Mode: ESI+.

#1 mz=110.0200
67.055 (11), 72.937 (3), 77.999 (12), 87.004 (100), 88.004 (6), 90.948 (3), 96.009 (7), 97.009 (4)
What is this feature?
Unknown. RT 6.3 min.

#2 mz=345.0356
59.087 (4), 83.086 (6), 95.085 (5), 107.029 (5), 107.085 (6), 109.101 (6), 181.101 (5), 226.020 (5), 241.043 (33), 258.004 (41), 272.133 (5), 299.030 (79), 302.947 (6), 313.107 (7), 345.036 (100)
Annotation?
C16H13N2O3S2+; most likely C16H12N2O3S2 as [M+H]+. No structure assigned. RT 5.0 min.
Assigned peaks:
  345.036 precursor
  299.030 C15H11N2OS2+ (loss of CH2O2)
  258.004 C13H8NOS2+ (loss of C3H5NO2)
  241.043 C13H9N2OS+
  181.101 C14H13+
Ranked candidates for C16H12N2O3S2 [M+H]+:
  O=C(O)C1CSC(C2=NC3=CC(C=c4cc(O)ccc4=C3)S2)=N1 (0.12)
  COc1ccc2c(ccc3nc(C4=NC(C(=O)O)CS4)sc32)c1 (in silico) (0.10)
  O=C(O)C1CSC(c2cc(O)c3c(c2)Sc2ccccc2N3)=N1 (in silico) (0.03)
  not listed (0.75)

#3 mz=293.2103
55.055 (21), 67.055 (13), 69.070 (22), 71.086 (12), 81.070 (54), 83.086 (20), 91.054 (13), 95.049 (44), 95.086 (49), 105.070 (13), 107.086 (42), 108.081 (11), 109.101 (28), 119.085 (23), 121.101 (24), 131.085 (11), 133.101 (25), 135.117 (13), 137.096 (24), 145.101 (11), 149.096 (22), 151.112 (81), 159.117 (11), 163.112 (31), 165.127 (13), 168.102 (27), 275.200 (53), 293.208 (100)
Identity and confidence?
No annotation. RT 4.5 min.

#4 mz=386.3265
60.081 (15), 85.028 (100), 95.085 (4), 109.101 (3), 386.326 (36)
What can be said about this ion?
Composition C22H44NO4+; not identified further. RT 6.3 min.
Assigned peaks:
  386.326 precursor
  95.085 C7H11+
  85.028 C4H5O2+
  60.081 C3H10N+

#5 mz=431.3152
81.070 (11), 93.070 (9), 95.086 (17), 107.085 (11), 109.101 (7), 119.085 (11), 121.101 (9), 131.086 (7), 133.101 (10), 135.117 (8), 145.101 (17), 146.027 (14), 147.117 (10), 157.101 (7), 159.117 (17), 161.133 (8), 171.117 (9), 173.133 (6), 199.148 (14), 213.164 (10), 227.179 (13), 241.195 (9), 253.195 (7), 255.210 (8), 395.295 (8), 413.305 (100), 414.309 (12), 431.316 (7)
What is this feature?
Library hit: CC(CCCC(CO)C(=O)O)C1CCC2C3C(O)CC4CC(O)CCC4(C)C3CC(O)C12C; C27H46O6; [M+H-2H2O]+. RT 4.4 min.
Assigned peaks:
  431.316 precursor
  413.305 C27H41O3+ (loss of H2O)
  395.295 C27H39O2+ (loss of 2 H2O)
  255.210 C19H27+
  253.195 C19H25+
  241.195 C18H25+
  227.179 C17H23+
  213.164 C16H21+
  199.148 C15H19+
  173.133 C13H17+
  171.117 C13H15+
  161.133 C12H17+
  159.117 C12H15+
  157.101 C12H13+
  147.117 C11H15+
  145.101 C11H13+
  135.117 C10H15+
  133.101 C10H13+
  131.086 C10H11+
  121.101 C9H13+
  119.085 C9H11+
  109.101 C8H13+
  107.085 C8H11+
  95.086 C7H11+

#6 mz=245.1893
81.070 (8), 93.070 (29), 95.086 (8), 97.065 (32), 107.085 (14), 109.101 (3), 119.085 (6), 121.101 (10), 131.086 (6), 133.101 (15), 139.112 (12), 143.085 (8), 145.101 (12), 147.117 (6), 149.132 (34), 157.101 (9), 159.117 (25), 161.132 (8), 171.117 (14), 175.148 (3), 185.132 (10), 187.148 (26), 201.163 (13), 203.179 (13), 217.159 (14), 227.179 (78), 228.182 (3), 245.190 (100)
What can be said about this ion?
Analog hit: Dehydroepiandrosterone | CC12CCC3C(CC=C4CC(O)CCC43C)C1CCC2=O | [M+H-H2O]+ | delta -26.0157 | -C2H2. That gives C17H25O+. The formula is firmer than the structure. RT 8.1 min.
Assigned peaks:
  245.190 precursor
  227.179 C17H23+ (loss of H2O)
  203.179 C15H23+ (loss of C2H2O)
  201.163 C15H21+ (loss of C2H4O)
  187.148 C14H19+ (loss of C3H6O)
  185.132 C14H17+ (loss of C3H8O)
  175.148 C13H19+ (loss of C4H6O)
  171.117 C13H15+ (loss of C4H10O)
  161.132 C12H17+ (loss of C5H8O)
  159.117 C12H15+ (loss of C5H10O)
  157.101 C12H13+ (loss of C5H12O)
  149.132 C11H17+ (loss of C6H8O)
  147.117 C11H15+ (loss of C6H10O)
  145.101 C11H13+
  143.085 C11H11+
  133.101 C10H13+
  131.086 C10H11+
  121.101 C9H13+
  119.085 C9H11+
  109.101 C8H13+
  107.085 C8H11+
  97.065 C6H9O+
  95.086 C7H11+
  93.070 C7H9+
  81.070 C6H9+

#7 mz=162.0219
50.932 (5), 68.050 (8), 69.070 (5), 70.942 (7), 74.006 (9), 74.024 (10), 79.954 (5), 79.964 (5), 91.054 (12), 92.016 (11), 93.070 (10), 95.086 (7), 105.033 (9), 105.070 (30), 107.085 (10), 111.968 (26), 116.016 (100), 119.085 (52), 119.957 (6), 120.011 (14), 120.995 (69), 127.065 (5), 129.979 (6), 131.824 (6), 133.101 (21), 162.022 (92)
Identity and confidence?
Composition C5H8NO3S+; not identified further. RT 6.7 min.
Assigned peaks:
  162.022 precursor
  120.995 C3H5O3S+ (loss of C2H3N)
  120.011 C3H6NO2S+ (loss of C2H2O)
  116.016 C4H6NOS+ (loss of CH2O2)
  92.016 C2H6NOS+ (loss of C3H2O2)
  74.024 C2H4NO2+ (loss of C3H4OS)
  74.006 C2H4NS+ (loss of C3H4O3)
  68.050 C4H6N+ (loss of CH2O3S)

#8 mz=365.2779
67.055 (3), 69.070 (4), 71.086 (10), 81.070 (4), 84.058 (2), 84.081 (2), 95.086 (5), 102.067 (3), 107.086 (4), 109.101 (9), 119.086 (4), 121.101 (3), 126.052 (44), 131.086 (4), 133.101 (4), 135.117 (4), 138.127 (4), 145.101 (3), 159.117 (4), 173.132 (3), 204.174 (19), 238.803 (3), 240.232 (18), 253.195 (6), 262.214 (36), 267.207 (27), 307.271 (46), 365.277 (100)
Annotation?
Composition C19H38N2NaO3+; not identified further. This ion alone may not settle the call. RT 4.9 min.
Assigned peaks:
  365.277 precursor
  307.271 C17H36N2NaO+ (loss of C2H2O2)
  267.207 C15H27N2O2+ (loss of C4H11NaO)
  262.214 C15H29NNaO+
  240.232 C15H30NO+
  173.132 C13H17+
  159.117 C12H15+
  145.101 C11H13+
  138.127 C9H16N+
  135.117 C10H15+
  133.101 C10H13+
  131.086 C10H11+
  126.052 C4H9NNaO2+
  121.101 C9H13+
  119.086 C9H11+
  109.101 C8H13+
  107.086 C8H11+
  95.086 C7H11+
  84.081 C5H10N+
  81.070 C6H9+
  71.086 C5H11+
  69.070 C5H9+
  67.055 C5H7+

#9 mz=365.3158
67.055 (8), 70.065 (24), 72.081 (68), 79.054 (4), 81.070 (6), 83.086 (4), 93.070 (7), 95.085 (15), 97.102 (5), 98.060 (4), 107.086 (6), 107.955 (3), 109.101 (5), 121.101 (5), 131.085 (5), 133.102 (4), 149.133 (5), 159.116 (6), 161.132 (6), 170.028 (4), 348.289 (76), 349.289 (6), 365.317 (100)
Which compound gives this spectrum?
Composition C22H41N2O2+; not identified further. RT 4.6 min.
Assigned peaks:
  365.317 precursor
  348.289 C22H38NO2+ (loss of NH3)
  161.132 C12H17+
  159.116 C12H15+
  149.133 C11H17+
  133.102 C10H13+
  131.085 C10H11+
  121.101 C9H13+
  109.101 C8H13+
  107.086 C8H11+
  98.060 C5H8NO+
  97.102 C7H13+
  95.085 C7H11+
  93.070 C7H9+
  83.086 C6H11+
  81.070 C6H9+
  79.054 C6H7+
  72.081 C4H10N+
  70.065 C4H8N+
  67.055 C5H7+

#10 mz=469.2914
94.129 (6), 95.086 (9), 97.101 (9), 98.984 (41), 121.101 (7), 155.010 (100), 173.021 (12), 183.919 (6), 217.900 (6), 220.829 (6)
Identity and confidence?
C27H42NaO5+; most likely C27H42O5 as [M+Na]+. No structure assigned. This ion alone may not settle the call. RT 6.6 min.
Assigned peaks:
  173.021 C8H6NaO3+
  121.101 C9H13+
  97.101 C7H13+
  95.086 C7H11+

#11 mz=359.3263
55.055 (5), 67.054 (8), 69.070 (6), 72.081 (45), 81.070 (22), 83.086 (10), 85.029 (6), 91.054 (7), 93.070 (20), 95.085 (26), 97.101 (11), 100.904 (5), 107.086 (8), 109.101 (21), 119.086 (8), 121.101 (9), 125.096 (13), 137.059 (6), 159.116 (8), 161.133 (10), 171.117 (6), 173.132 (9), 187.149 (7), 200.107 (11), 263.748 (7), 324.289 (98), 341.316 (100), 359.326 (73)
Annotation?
C20H43N2O3+; most likely C20H42N2O3 as [M+H]+. No structure assigned. RT 4.7 min.
Assigned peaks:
  359.326 precursor
  341.316 C20H41N2O2+ (loss of H2O)
  324.289 C20H38NO2+ (loss of H2O + NH3)
  187.149 C14H19+
  173.132 C13H17+
  171.117 C13H15+
  161.133 C12H17+
  159.116 C12H15+
  137.059 C8H9O2+
  125.096 C8H13O+
  121.101 C9H13+
  119.086 C9H11+
  109.101 C8H13+
  107.086 C8H11+
  97.101 C7H13+
  95.085 C7H11+
  93.070 C7H9+
  91.054 C7H7+
  85.029 C4H5O2+
  83.086 C6H11+
  81.070 C6H9+
  72.081 C4H10N+
  69.070 C5H9+
  67.054 C5H7+
  55.055 C4H7+
Ranked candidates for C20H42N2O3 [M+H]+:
  NCCCCNC(=O)CCCCCCCCC(O)CCCCCCO (in silico) (0.09)
  NCCCCNC(=O)CCCCCCCC(O)CCCCCCCO (in silico) (0.07)
  not listed (0.84)

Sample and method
Source: Mus musculus
Instrument: Q Exactive
Study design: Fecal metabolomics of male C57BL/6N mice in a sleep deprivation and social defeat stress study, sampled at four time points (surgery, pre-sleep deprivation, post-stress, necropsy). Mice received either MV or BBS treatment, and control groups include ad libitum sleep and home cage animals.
Time: post stress
Strain: C57BL/6N
Extract: methanol-water (1:1)
Material: stool
Method: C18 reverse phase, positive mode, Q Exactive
Latitude and longitude as deposited: 42.06 N, 87.67 W
Treatment: BBS (control)
Sleep: ad libitum
Title: ONR Primary - Stool
